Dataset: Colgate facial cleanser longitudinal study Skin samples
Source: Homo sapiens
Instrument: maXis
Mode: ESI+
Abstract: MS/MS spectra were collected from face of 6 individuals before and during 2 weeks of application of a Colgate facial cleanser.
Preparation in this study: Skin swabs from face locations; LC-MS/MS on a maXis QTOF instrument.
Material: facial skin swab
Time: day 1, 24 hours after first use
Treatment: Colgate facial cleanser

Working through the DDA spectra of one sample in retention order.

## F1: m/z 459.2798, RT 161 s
89.0602 | 13 "C4H9O2+"
133.0860 | 36 "C6H13O3+"
134.0905 | 2
177.1125 | 23 "C8H17O4+"
178.1149 | 4
221.1381 | 12 "C10H21O5+"
265.1637 | 4 "C12H25O6+"
283.1742 | 7 "C12H27O7+"
309.1904 | 2 "C14H29O7+"
327.1975 | 3
353.2121 | 2
371.2276 | 8 "C16H35O9+ (loss of C4H8O2)"
415.2511 | 5 "C18H39O10+ (loss of C2H4O)"
459.2803 | 100 "precursor"
What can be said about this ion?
Putatively decaethylene glycol (C20H42O11, [M+H]+): OCCOCCOCCOCCOCCOCCOCCOCCOCCOCCO

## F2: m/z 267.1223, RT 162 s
187.0748 | 5 "C12H11O2+ (loss of C2H8O3)"
249.1119 | 100 "C14H17O4+ (loss of H2O)"
250.1151 | 13
Annotation?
Ion formula C14H19O5+; adduct and structure open. (p = 1.00)

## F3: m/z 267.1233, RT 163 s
159.0803 | 7 "C11H11O+"
187.0749 | 7 "C12H11O2+ (loss of C2H8O3)"
249.1119 | 100 "C14H17O4+ (loss of H2O)"
250.1146 | 12
Which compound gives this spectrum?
C14H19O5+; most likely C14H18O5 as [M+H]+. No structure assigned. (p = 0.96)

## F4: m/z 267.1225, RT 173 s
159.0814 | 4 "C11H11O+"
187.0756 | 6 "C12H11O2+ (loss of C2H8O3)"
249.1120 | 100 "C14H17O4+ (loss of H2O)"
250.1181 | 15
Identity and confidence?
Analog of Citrinin (CC1=c2c(C)c(O)c(C(=O)O)c(O)c2=COC1C); mass difference +16.0313, +CH4. (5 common, 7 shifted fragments) Formula C14H18O5, [M+H]+. Treat the relationship as a lead only.

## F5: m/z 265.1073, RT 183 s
145.0631 | 8
173.0590 | 50 "C11H9O2+ (loss of C3H8O3)"
174.0620 | 7
190.0617 | 21
203.0700 | 6 "C12H11O3+ (loss of C2H6O2)"
205.0857 | 100 "C12H13O3+ (loss of C2H4O2)"
206.0885 | 11
217.0857 | 19 "C13H13O3+ (loss of CH4O2)"
219.1029 | 5 "C13H15O3+ (loss of CH2O2)"
223.0968 | 5 "C12H15O4+ (loss of C2H2O)"
235.0960 | 28 "C13H15O4+ (loss of CH2O)"
236.1042 | 4
247.0938 | 8
265.1069 | 21 "precursor"
Which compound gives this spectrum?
Ion formula C14H17O5+; adduct and structure open. (p = 1.00)

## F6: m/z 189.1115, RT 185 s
97.1002 | 10 "C7H13+ (loss of C2H4O4)"
98.1037 | 2
107.0837 | 5
119.1047 | 2
125.0975 | 18
126.1004 | 1
135.0791 | 2 "C9H11O+ (loss of 3 H2O)"
143.1076 | 2 "C8H15O2+ (loss of CH2O2)"
160.0532 | 1
167.9680 | 2
170.1210 | 2
171.1006 | 15 "C9H15O3+ (loss of H2O)"
175.0332 | 1
189.1121 | 100 "precursor"
Which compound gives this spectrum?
[M+H]+ of Azelaic acid (C9H16O4); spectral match. O=C(O)CCCCCCCC(=O)O

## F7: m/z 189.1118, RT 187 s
93.0678 | 1
97.1079 | 1
100.9907 | 1
107.0858 | 2 "C8H11+ (loss of CH6O4)"
125.0951 | 12 "C8H13O+ (loss of CH2O2 + H2O)"
126.0980 | 1
133.1022 | 1
135.0781 | 1
171.1006 | 13 "C9H15O3+ (loss of H2O)"
172.1048 | 1
183.0151 | 1
189.1116 | 100 "precursor"
Annotation?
C9H17O4+; most likely C9H16O4 as [M+H]+. No structure assigned. (p = 0.96).
Ranked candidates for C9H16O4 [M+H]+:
  Azelaic acid, O=C(O)CCCCCCCC(=O)O, p=0.16
  other, p=0.84

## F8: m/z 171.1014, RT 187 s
83.0852 | 10 "C6H11+ (loss of C3H4O3)"
87.0375 | 6
97.1022 | 59 "C7H13+ (loss of C2H2O3)"
101.0983 | 7
107.0873 | 9
109.1036 | 15
125.0955 | 100 "C8H13O+ (loss of CH2O2)"
130.1230 | 5
153.0895 | 6 "C9H13O2+ (loss of H2O)"
155.1034 | 15
171.0996 | 5 "precursor"
What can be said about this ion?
Ion formula C9H15O3+; adduct and structure open. (p = 0.98).
Ranked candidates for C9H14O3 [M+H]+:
  3-butyl-3-methyloxolane-2,5-dione, CCCCC1(C)CC(=O)OC1=O, p=0.05
  3,3,4,4-tetramethyloxane-2,6-dione, CC1(C)CC(=O)OC(=O)C1(C)C, p=0.05
  3-methyl-3-propyloxane-2,6-dione, CCCC1(C)CCC(=O)OC1=O, p=0.03
  other, p=0.87

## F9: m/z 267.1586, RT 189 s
97.1027 | 4
123.0437 | 4 "C7H7O2+"
167.0662 | 5
167.0847 | 5 "C13H11+"
167.1067 | 12 "C10H15O2+"
173.0936 | 6
187.0773 | 4
191.1025 | 6
209.1181 | 18 "C12H17O3+ (loss of C3H6O)"
249.1114 | 29
249.1463 | 37 "C15H21O3+ (loss of H2O)"
250.1141 | 5
250.1468 | 5
267.1571 | 100 "precursor"
What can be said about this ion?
C15H23O4+; most likely C15H22O4 as [M+H]+. No structure assigned. (p = 0.92).
Ranked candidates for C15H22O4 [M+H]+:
  CC1=COC2OC3(C)CCC4C(C)CCC1C24OO3, p=0.38
  other, p=0.62

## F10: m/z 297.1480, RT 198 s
99.0789 | 10
107.0489 | 15 "C7H7O+"
133.0657 | 13 "C9H9O+"
175.1099 | 8
177.0870 | 9
178.0912 | 11
199.0767 | 32
211.0738 | 19 "C14H11O2+ (loss of C5H10O)"
223.0700 | 9
223.1687 | 8
237.0870 | 20
279.1354 | 78 "C19H19O2+ (loss of H2O)"
280.1435 | 24
297.1468 | 100 "precursor"
What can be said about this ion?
Ion formula C19H21O3+; adduct and structure open. (p = 0.97).
Ranked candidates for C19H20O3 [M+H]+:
  CC1CC2=C(O1)C(=O)c1c(ccc3c1CCCC3(C)C)C2=O, p=0.07
  CC1=COC2c3ccc4c(c3C(=O)C(=O)C12)CCCC4(C)C, p=0.07
  Cryptotanshinone, CC1COC2=C1C(=O)C(=O)c1c2ccc2c1CCCC2(C)C, p=0.07
  other, p=0.79

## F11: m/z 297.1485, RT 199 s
107.0486 | 7 "C7H7O+"
133.0649 | 28 "C9H9O+"
159.0798 | 8 "C11H11O+"
177.0907 | 19 "C11H13O2+"
199.0747 | 12 "C13H11O2+ (loss of C6H10O)"
211.0798 | 11
225.0915 | 7 "C15H13O2+ (loss of C4H8O)"
237.0917 | 22 "C16H13O2+ (loss of C3H8O)"
253.1161 | 7
278.1479 | 6
279.1383 | 67 "C19H19O2+ (loss of H2O)"
280.1389 | 15
295.1790 | 7
297.1488 | 100 "precursor"
Annotation?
Ion formula C19H21O3+; adduct and structure open. (p = 0.97).
Ranked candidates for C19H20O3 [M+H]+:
  Cryptotanshinone, CC1COC2=C1C(=O)C(=O)c1c2ccc2c1CCCC2(C)C, p=0.10
  acerogenin C, O=C1CCCCc2ccc(O)c(c2)Oc2ccc(cc2)CC1, p=0.07
  other, p=0.83

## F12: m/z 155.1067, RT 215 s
93.0681 | 4
95.0854 | 26 "C7H11+ (loss of C2H4O2)"
99.0401 | 13
99.0841 | 8
107.0818 | 8
109.1017 | 11 "C8H13+ (loss of CH2O2)"
110.1001 | 7
113.0588 | 23 "C6H9O2+ (loss of C3H6)"
119.0842 | 12 "C9H11+ (loss of 2 H2O)"
127.1189 | 7
137.0966 | 20 "C9H13O+ (loss of H2O)"
138.0989 | 8
155.1066 | 100 "precursor"
Which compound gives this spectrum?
C9H15O2+; most likely C9H14O2 as [M+H]+. No structure assigned. (p = 0.95)

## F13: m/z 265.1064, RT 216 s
112.0388 | 9
145.0700 | 9
173.0598 | 43 "C11H9O2+ (loss of C3H8O3)"
179.1636 | 8
190.0611 | 54
205.0846 | 100 "C12H13O3+ (loss of C2H4O2)"
205.1580 | 9
206.0827 | 9
217.0871 | 27 "C13H13O3+ (loss of CH4O2)"
223.0963 | 13 "C12H15O4+ (loss of C2H2O)"
235.0937 | 25
241.1061 | 9
247.0933 | 19
265.1096 | 36 "precursor"
What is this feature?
Ion formula C14H17O5+; adduct and structure open. (p = 0.94)

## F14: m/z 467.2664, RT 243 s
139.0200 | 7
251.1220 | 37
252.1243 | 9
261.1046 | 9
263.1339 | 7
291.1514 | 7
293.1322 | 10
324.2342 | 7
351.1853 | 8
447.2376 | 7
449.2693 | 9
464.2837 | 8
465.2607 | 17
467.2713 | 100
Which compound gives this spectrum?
Unassigned.

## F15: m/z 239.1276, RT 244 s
105.0329 | 40 "C7H5O+"
117.0953 | 7
163.0757 | 100 "C10H11O2+ (loss of C3H8O2)"
164.0779 | 20
239.1300 | 6 "precursor"
What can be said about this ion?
C13H19O4+; most likely C13H18O4 as [M+H]+. No structure assigned. (p = 1.00).
Ranked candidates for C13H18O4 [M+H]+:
  1-(2-hydroxypropoxy)propan-2-yl benzoate, CC(O)COCC(C)OC(=O)c1ccccc1, p=0.30
  3-(3-hydroxypropoxy)propyl benzoate, O=C(OCCCOCCCO)c1ccccc1, p=0.12
  2-(2-hydroxypropoxy)propyl benzoate, CC(O)COC(C)COC(=O)c1ccccc1, p=0.06
  1-(1-hydroxypropan-2-yloxy)propan-2-yl benzoate, CC(CO)OCC(C)OC(=O)c1ccccc1, p=0.06
  2-(1-hydroxypropan-2-yloxy)propyl benzoate, CC(CO)OC(C)COC(=O)c1ccccc1, p=0.03
  other, p=0.43

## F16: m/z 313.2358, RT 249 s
91.0565 | 13
111.0783 | 18
139.1131 | 16
155.1042 | 21
167.1429 | 16 "C11H19O+"
173.1198 | 16
174.1260 | 15
179.1434 | 17 "C12H19O+"
195.1369 | 27 "C12H19O2+"
213.1469 | 14 "C12H21O3+"
277.2146 | 100 "C18H29O2+ (loss of 2 H2O)"
278.2166 | 26
295.2260 | 89 "C18H31O3+ (loss of H2O)"
296.2320 | 37
Best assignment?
Ion formula C18H33O4+; adduct and structure open. (p = 1.00)

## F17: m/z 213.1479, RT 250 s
81.0699 | 10 "C6H9+"
91.0563 | 6
93.0694 | 10 "C7H9+"
107.0824 | 6
111.0784 | 7
123.1156 | 9 "C9H15+ (loss of C3H6O3)"
127.1104 | 5 "C8H15O+ (loss of C4H6O2)"
133.1030 | 11
149.1319 | 7 "C11H17+ (loss of CH2O2 + H2O)"
159.1166 | 19 "C12H15+ (loss of 3 H2O)"
167.1433 | 6 "C11H19O+ (loss of CH2O2)"
177.1230 | 19
195.1367 | 100 "C12H19O2+ (loss of H2O)"
213.1488 | 37 "precursor"
Identity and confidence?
C12H21O3+; most likely C12H20O3 as [M+H]+. No structure assigned. (p = 0.94).
Ranked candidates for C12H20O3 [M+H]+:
  oxacyclotridecane-2,5-dione, O=C1CCCCCCCCOC(=O)CC1, p=0.07
  other, p=0.93

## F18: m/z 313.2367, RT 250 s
123.1146 | 9
135.1140 | 10
139.1108 | 12 "C9H15O+"
161.0931 | 8
165.1226 | 13
173.1144 | 27
189.1212 | 9
195.1378 | 25 "C12H19O2+"
213.1502 | 11
259.2043 | 12 "C18H27O+ (loss of 3 H2O)"
277.2159 | 99 "C18H29O2+ (loss of 2 H2O)"
278.2137 | 14
293.2124 | 11
295.2263 | 100 "C18H31O3+ (loss of H2O)"
Identity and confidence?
Ion formula C18H33O4+; adduct and structure open. (p = 1.00)

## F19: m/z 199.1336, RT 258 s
94.0753 | 15
97.1021 | 49 "C7H13+"
117.0693 | 18 "C9H9+ (loss of C2H10O3)"
119.0853 | 9 "C9H11+ (loss of C2H8O3)"
125.0951 | 100 "C8H13O+ (loss of C3H6O2)"
126.0934 | 17
129.1333 | 8
135.0792 | 30 "C9H11O+ (loss of C2H8O2)"
136.0926 | 9
143.1077 | 13 "C8H15O2+ (loss of C3H4O)"
153.0905 | 42 "C9H13O2+ (loss of C2H6O)"
154.1013 | 10
157.0999 | 9
171.1384 | 31 "C10H19O2+ (loss of CO)"
Which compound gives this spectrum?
Ion formula C11H19O3+; adduct and structure open. (p = 1.00)

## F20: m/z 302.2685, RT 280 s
183.1729 | 8 "C12H23O+"
234.2253 | 4
236.2365 | 18 "C16H30N+ (loss of CH6O3)"
237.2433 | 5
246.2222 | 6
248.2350 | 8 "C17H30N+ (loss of 3 H2O)"
264.2291 | 4
266.2479 | 100 "C17H32NO+ (loss of 2 H2O)"
267.2497 | 18
284.2579 | 30 "C17H34NO2+ (loss of H2O)"
302.2688 | 27 "precursor"
What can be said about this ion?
Ion formula C17H36NO3+; adduct and structure open. (p = 1.00)
